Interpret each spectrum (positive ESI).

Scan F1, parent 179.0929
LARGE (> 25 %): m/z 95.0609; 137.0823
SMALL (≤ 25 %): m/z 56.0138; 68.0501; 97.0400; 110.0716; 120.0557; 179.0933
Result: Tentative composition C8H11N4O+. Confidence 0.80. Retention 680 s.
Peak assignments: 56.0138 = C2H2NO+; 68.0501 = C4H6N+; 95.0609 = C5H7N2+; 97.0400 = C4H5N2O+; 110.0716 = C5H8N3+; 120.0557 = C6H6N3+; 137.0823 = C6H9N4+; 179.0933 = C8H11N4O+ (precursor)

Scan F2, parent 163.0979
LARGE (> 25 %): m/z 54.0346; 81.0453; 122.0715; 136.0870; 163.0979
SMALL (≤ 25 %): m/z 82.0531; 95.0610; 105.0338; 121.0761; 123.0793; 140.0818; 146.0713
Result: The ion is C8H11N4+. Confidence 1.00. Retention 687 s.
Peak assignments: 54.0346 = C3H4N+; 81.0453 = C4H5N2+; 95.0610 = C5H7N2+; 121.0761 = C7H9N2+; 122.0715 = C6H8N3+; 123.0793 = C6H9N3+•; 136.0870 = C7H10N3+; 146.0713 = C8H8N3+; 163.0979 = C8H11N4+ (precursor)

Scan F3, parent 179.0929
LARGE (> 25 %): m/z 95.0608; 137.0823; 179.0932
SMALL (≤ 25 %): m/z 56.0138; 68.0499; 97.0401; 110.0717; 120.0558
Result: The ion is C8H11N4O+. Confidence 1.00. Retention 688 s.
Peak assignments: 56.0138 = C2H2NO+; 68.0499 = C4H6N+; 95.0608 = C5H7N2+; 97.0401 = C4H5N2O+; 110.0717 = C5H8N3+; 120.0558 = C6H6N3+; 137.0823 = C6H9N4+; 179.0932 = C8H11N4O+ (precursor)

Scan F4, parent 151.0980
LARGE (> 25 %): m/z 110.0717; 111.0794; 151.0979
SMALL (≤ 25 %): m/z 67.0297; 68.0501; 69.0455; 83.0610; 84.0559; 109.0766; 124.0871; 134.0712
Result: The ion is C7H11N4+. Confidence 0.99. Retention 688 s.
Peak assignments: 67.0297 = C3H3N2+; 68.0501 = C4H6N+; 69.0455 = C3H5N2+; 83.0610 = C4H7N2+; 84.0559 = C3H6N3+; 109.0766 = C6H9N2+; 110.0717 = C5H8N3+; 124.0871 = C6H10N3+; 134.0712 = C7H8N3+; 151.0979 = C7H11N4+ (precursor)

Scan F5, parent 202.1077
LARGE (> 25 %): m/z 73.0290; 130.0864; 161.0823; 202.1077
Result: The ion is C9H16NO4+. Confidence 0.99. Retention 690 s.
Peak assignments: 73.0290 = C3H5O2+; 130.0864 = C6H12NO2+; 202.1077 = C9H16NO4+ (precursor)

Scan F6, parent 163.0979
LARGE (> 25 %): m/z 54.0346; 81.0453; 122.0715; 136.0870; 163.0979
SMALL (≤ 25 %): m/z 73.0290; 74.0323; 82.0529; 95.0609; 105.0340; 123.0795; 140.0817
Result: The ion is C8H11N4+. Confidence 1.00. Retention 693 s.
Peak assignments: 54.0346 = C3H4N+; 81.0453 = C4H5N2+; 95.0609 = C5H7N2+; 122.0715 = C6H8N3+; 136.0870 = C7H10N3+; 163.0979 = C8H11N4+ (precursor)

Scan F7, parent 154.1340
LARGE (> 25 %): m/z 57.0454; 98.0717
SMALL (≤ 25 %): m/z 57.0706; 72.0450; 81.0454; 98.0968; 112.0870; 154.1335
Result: Likely formula C8H15N3 ([M+H]+, ion C8H16N3+). Confidence 0.95. Retention 694 s.
Peak assignments: 57.0454 = C2H5N2+; 57.0706 = C4H9+; 81.0454 = C4H5N2+; 98.0717 = C4H8N3+; 98.0968 = C6H12N+; 112.0870 = C5H10N3+; 154.1335 = C8H16N3+ (precursor)

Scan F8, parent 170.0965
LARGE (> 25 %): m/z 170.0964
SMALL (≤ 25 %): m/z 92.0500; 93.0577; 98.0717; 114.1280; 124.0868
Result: The ion is C12H12N+. Class: Benzene and substituted derivatives. Confidence 1.00. Retention 696 s.
Peak assignments: 92.0500 = C6H6N+; 93.0577 = C6H7N+•; 170.0964 = C12H12N+ (precursor)

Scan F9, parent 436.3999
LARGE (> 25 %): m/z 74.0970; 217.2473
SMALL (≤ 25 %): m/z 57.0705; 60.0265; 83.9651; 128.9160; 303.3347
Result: The ion is C24H54NO5+. This ion alone may not settle the call. Confidence 0.92. Retention 697 s.
Peak assignments: 57.0705 = C4H9+; 74.0970 = C4H12N+

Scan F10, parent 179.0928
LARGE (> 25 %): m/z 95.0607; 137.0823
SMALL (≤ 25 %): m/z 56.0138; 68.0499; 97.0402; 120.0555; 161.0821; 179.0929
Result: Tentative composition C8H11N4O+. Confidence 0.80. Retention 699 s.
Peak assignments: 56.0138 = C2H2NO+; 68.0499 = C4H6N+; 95.0607 = C5H7N2+; 97.0402 = C4H5N2O+; 120.0555 = C6H6N3+; 137.0823 = C6H9N4+; 161.0821 = C8H9N4+; 179.0929 = C8H11N4O+ (precursor)

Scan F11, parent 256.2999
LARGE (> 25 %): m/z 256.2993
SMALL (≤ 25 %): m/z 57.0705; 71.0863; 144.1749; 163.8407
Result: The ion is C17H38N+. Confidence 1.00. Retention 700 s.
Peak assignments: 57.0705 = C4H9+; 71.0863 = C5H11+; 144.1749 = C9H22N+; 256.2993 = C17H38N+ (precursor)

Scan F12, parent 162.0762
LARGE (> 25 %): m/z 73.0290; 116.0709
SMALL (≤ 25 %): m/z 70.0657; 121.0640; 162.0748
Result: The ion is C6H12NO4+. Confidence 0.99. Retention 700 s.
Peak assignments: 70.0657 = C4H8N+; 73.0290 = C3H5O2+; 116.0709 = C5H10NO2+; 162.0748 = C6H12NO4+ (precursor)

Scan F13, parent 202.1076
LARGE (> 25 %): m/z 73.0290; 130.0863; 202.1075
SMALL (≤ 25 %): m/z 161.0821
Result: The ion is C9H16NO4+. Confidence 0.99. Retention 701 s.
Peak assignments: 73.0290 = C3H5O2+; 130.0863 = C6H12NO2+; 161.0821 = C7H13O4+; 202.1075 = C9H16NO4+ (precursor)

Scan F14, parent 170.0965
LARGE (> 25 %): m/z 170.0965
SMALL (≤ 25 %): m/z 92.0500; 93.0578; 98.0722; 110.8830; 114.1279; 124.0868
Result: The ion is C12H12N+. Confidence 1.00. Retention 702 s.
Peak assignments: 92.0500 = C6H6N+; 93.0578 = C6H7N+•; 170.0965 = C12H12N+ (precursor)

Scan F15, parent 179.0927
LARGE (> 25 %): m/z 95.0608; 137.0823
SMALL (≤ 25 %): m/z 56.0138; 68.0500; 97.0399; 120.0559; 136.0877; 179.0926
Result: The ion is C8H11N4O+. Confidence 1.00. Retention 705 s.
Peak assignments: 56.0138 = C2H2NO+; 68.0500 = C4H6N+; 95.0608 = C5H7N2+; 97.0399 = C4H5N2O+; 120.0559 = C6H6N3+; 136.0877 = C7H10N3+; 137.0823 = C6H9N4+; 179.0926 = C8H11N4O+ (precursor)

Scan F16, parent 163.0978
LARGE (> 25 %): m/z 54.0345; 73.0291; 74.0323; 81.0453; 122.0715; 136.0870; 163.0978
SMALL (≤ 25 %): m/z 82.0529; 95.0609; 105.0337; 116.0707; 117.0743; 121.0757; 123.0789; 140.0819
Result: The ion is C8H11N4+. Confidence 1.00. Retention 705 s.
Peak assignments: 54.0345 = C3H4N+; 81.0453 = C4H5N2+; 95.0609 = C5H7N2+; 121.0757 = C7H9N2+; 122.0715 = C6H8N3+; 136.0870 = C7H10N3+; 163.0978 = C8H11N4+ (precursor)

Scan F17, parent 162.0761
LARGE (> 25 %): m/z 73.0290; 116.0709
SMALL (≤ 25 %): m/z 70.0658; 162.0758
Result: The ion is C6H12NO4+. Confidence 0.99. Retention 705 s.
Peak assignments: 70.0658 = C4H8N+; 73.0290 = C3H5O2+; 116.0709 = C5H10NO2+; 162.0758 = C6H12NO4+ (precursor)

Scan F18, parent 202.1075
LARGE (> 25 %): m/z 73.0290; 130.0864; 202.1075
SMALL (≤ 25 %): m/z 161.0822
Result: The ion is C9H16NO4+. Class: Carboxylic acids and derivatives. Confidence 0.99. Retention 707 s.
Peak assignments: 73.0290 = C3H5O2+; 130.0864 = C6H12NO2+; 161.0822 = C7H13O4+; 202.1075 = C9H16NO4+ (precursor)

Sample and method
Mass spectrometer: Q Exactive HF
Run type: blank
Project: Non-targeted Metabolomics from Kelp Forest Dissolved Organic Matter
